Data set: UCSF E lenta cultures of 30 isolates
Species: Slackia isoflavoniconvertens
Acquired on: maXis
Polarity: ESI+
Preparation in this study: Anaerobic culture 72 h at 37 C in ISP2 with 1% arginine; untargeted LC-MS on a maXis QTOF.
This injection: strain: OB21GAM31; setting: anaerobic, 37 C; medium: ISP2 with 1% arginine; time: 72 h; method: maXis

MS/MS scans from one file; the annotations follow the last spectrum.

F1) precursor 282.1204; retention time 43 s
84.0812 (199, C5H10N+), 86.0955 (128), 109.1000 (52), 110.0710 (126, C5H8N3+), 119.0349 (87), 120.0818 (132, C8H10N+), 126.0604 (51), 129.1040 (84), 130.0872 (76, C6H12NO2+), 136.0627 (999, C5H6N5+), 137.0484 (61), 150.0774 (229, C6H8N5+), 151.0865 (44, C8H11N2O+), 166.0882 (52), 167.0956 (43), 175.1152 (53), 186.1239 (40, C8H16N3O2+), 195.1133 (60, C10H15N2O2+), 208.1135 (43), 238.1207 (42)
F2) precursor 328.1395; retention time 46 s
84.0810 (640, C5H10N+), 86.0967 (207, C5H12N+), 91.0546 (105, C7H7+), 110.0715 (383), 120.0811 (771, C8H10N+), 126.0547 (102, C6H8NO2+), 127.0381 (101), 129.1019 (420), 132.0804 (264, C9H10N+), 144.0821 (90), 158.0945 (135), 159.0934 (91), 162.0912 (161, C10H12NO+), 166.0887 (336), 178.0937 (158), 197.1055 (115, C10H15NO3+•), 264.1249 (214, C14H18NO4+), 292.1169 (238, C15H18NO5+), 296.1760 (153), 297.1811 (116), 310.1290 (999, C15H20NO6+), 311.1315 (232)
F3) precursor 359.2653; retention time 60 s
84.0804 (990, C5H10N+), 86.0956 (553, C5H12N+), 110.0712 (657, C5H8N3+), 111.0742 (120), 116.0714 (115, C5H10NO2+), 127.0871 (221, C6H11N2O+), 129.1025 (999, C6H13N2O+), 130.0640 (150), 133.0599 (135), 147.1133 (173, C6H15N2O2+), 175.1172 (133), 183.1510 (260), 185.1653 (125, C10H21N2O+), 197.0941 (225), 199.1794 (345), 213.1656 (130), 227.1801 (248), 242.1841 (118), 246.1465 (126, C10H20N3O4+), 352.6815 (138), 357.2224 (156), 359.2646 (747, C17H35N4O4+ precursor)
F4) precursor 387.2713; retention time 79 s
86.0975 (35, C5H12N+), 112.0871 (53, C5H10N3+), 129.1018 (51, C6H13N2O+), 144.0802 (22, C10H10N+), 146.0598 (76, C9H8NO+), 157.1116 (24), 175.1204 (24), 188.0713 (193, C11H10NO2+), 189.0762 (24), 205.0985 (127, C11H13N2O2+), 207.0324 (29), 209.0114 (21), 211.1538 (26), 215.1378 (27), 223.0640 (47), 225.0407 (38), 256.1776 (35, C11H22N5O2+), 274.1834 (75), 370.2455 (42, C17H32N5O4+), 385.2190 (42), 385.2534 (50), 387.2726 (999, C17H35N6O4+ precursor)
F5) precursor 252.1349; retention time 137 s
84.0441 (54, C4H6NO+), 84.0810 (251, C5H10N+), 86.0966 (307, C5H12N+), 110.0716 (112, C5H8N3+), 112.0884 (64), 120.0810 (241, C8H10N+), 129.1016 (194, C6H13N2O+), 130.0659 (46, C9H8N+), 130.0856 (37, C6H12NO2+), 136.0755 (66, C8H10NO+), 147.1130 (42, C6H15N2O2+), 156.0776 (76, C6H10N3O2+), 161.1082 (56, C10H13N2+), 166.0931 (33), 167.1209 (32), 175.1161 (42), 178.1344 (99, C10H16N3+), 188.0743 (48), 206.1284 (275, C11H16N3O+), 224.1425 (103), 225.1436 (35), 252.1340 (999, C12H18N3O3+ precursor)
F6) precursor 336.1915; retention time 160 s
86.0965 (359, C5H12N+), 119.0358 (63), 120.0806 (672, C8H10N+), 124.0760 (149, C7H10NO+), 132.1023 (46, C6H14NO2+), 136.0617 (999, C4H10NO4+), 137.0624 (46), 143.1183 (489, C7H15N2O+), 144.0802 (40, C10H10N+), 148.0619 (413), 164.1071 (121, C10H14NO+), 166.0875 (178, C9H12NO2+), 171.1116 (113), 177.1032 (201, C10H13N2O+), 204.1254 (705, C12H16N2O+•), 205.0969 (72, C11H13N2O2+), 205.1282 (87), 209.1304 (48), 249.1579 (64)
F7) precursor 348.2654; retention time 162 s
85.0647 (62, C5H9O+), 86.0971 (77, C5H12N+), 120.0807 (69, C8H10N+), 132.0820 (30, C9H10N+), 142.1225 (544, C8H16NO+), 143.1251 (49), 176.1060 (80), 190.1242 (55, C12H16NO+), 245.1660 (38, C15H21N2O+), 348.2653 (999, C20H34N3O2+ precursor)
F8) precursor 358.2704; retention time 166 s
84.0434 (94), 84.0814 (57, C5H10N+), 86.0965 (999, C5H12N+), 87.0991 (89), 120.0807 (71, C8H10N+), 128.1077 (169, C7H14NO+), 129.0697 (56, C10H9+), 132.1019 (488, C6H14NO2+), 133.1042 (43), 156.0811 (66, C11H10N+), 197.1305 (358), 199.1437 (132, C10H19N2O2+), 199.1817 (380, C11H23N2O+), 205.0974 (51), 225.1190 (51), 227.1748 (168, C12H23N2O2+), 241.1886 (41), 245.1860 (110, C12H25N2O3+), 356.1592 (48), 358.2711 (45, C18H36N3O4+ precursor)
F9) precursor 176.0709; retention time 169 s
130.0650 (999, C9H8N+), 131.0677 (111), 176.0709 (245, C10H10NO2+ precursor)
F10) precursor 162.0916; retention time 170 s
89.0089 (49), 89.0609 (46), 103.9615 (49), 105.0669 (101), 107.0694 (87), 112.0088 (60), 115.0524 (47), 117.0690 (46), 118.0746 (47), 120.0542 (47), 122.0990 (87), 130.0219 (63), 130.0647 (94, C9H8N+), 130.9833 (55), 139.0053 (51), 140.0701 (67), 142.0609 (51), 143.0722 (113, C10H9N+•), 143.1084 (50), 144.0816 (999, C10H10N+), 145.0839 (168), 162.0923 (575, C10H12NO+ precursor)
F11) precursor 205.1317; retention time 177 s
178.1213 (296, C9H17NNaO+), 179.1218 (37), 196.1315 (26), 205.1318 (999, C10H18N2NaO+ precursor)
F12) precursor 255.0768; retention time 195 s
127.0541 (49), 128.0489 (31), 154.0643 (252), 155.0643 (56), 179.0604 (26), 180.0671 (30), 181.0761 (523, C12H9N2+), 182.0804 (107), 209.0711 (425, C13H9N2O+), 210.0738 (49), 227.0810 (503), 228.0827 (30), 237.0666 (561, C14H9N2O2+), 238.0708 (92), 255.0768 (999, C14H11N2O3+ precursor)

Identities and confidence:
F1 (282.1204): Ion C11H16N5O4+, likely [M+H]+ of C11H15N5O4; structure open. Likely class: Purine nucleosides.
Ranked candidates for C11H15N5O4 [M+H]+: 3'-O-Methyladenosine, COC1C(CO)OC(n2cnc3c(N)ncnc32)C1O 8%; CC1(O)C(CO)OC(n2cnc3c(N)ncnc32)C1O 4%; none of these 88%
F2 (328.1395): Composition C15H22NO7+; not identified further. Estimated probability 0.98.
F3 (359.2653): Composition C17H35N4O4+; not identified further. Estimated probability 0.95.
Ranked candidates for C17H34N4O4 [M+H]+: Lys-Val-Leu, CC(C)CC(NC(=O)C(NC(=O)C(N)CCCCN)C(C)C)C(=O)O 6%; Lys-Ile-Val, CCC(C)C(NC(=O)C(N)CCCCN)C(=O)NC(C(=O)O)C(C)C 5%; Lys-Val-Ile, CCC(C)C(NC(=O)C(NC(=O)C(N)CCCCN)C(C)C)C(=O)O 3%; none of these 86%
F4 (387.2713): Ion C17H35N6O4+, likely [M+H]+ of C17H34N6O4; structure open. Likely class: Polypeptides. Estimated probability 0.92.
F5 (252.1349): Ion C12H18N3O3+, likely [M+H]+ of C12H17N3O3; structure open. Likely class: Carboxylic acids and derivatives.
F6 (336.1915): Ion C17H26N3O4+, likely [M+H]+ of C17H25N3O4; structure open.
Ranked candidates for C17H25N3O4 [M+H]+: Gly-Leu-Phe, CC(C)CC(NC(=O)CN)C(=O)NC(Cc1ccccc1)C(=O)O 9%; Gly-Phe-Leu, CC(C)CC(NC(=O)C(Cc1ccccc1)NC(=O)CN)C(=O)O 4%; none of these 87%
F7 (348.2654): Ion C20H34N3O2+, likely [M+H]+ of C20H33N3O2; structure open.
F8 (358.2704): Ion C18H36N3O4+, likely [M+H]+ of C18H35N3O4; structure open. Estimated probability 0.97.
Ranked candidates for C18H35N3O4 [M+H]+: Leu-leu-leu, CC(C)CC(N)C(=O)NC(CC(C)C)C(=O)NC(CC(C)C)C(=O)O 6%; Ile-Ile-Ile, CCC(C)C(N)C(=O)NC(C(=O)NC(C(=O)O)C(C)CC)C(C)CC 5%; none of these 89%
F9 (176.0709): Ion C10H10NO2+, likely [M+H]+ of C10H9NO2; structure open. Estimated probability 0.98.
Ranked candidates for C10H9NO2 [M+H]+: Indole-3-acetic acid, O=C(O)Cc1c[nH]c2ccccc12 37%; none of these 63%
F10 (162.0916): Composition C10H12NO+; not identified further. Likely class: Indoles and derivatives. May be an in-source fragment. Estimated probability 1.00.
F11 (205.1317): Composition C10H18N2NaO+; not identified further. Estimated probability 0.94.
F12 (255.0768): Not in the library, but it fragments like 3-(9H-pyrido(3,4-b)indol-1-yl)propanoic acid (O=C(O)CCc1nccc2c1[nH]c1ccccc12) offset by +13.9793 = +O -H2. So [M+H]+ of C14H10N2O3. Treat the relationship as a lead only.
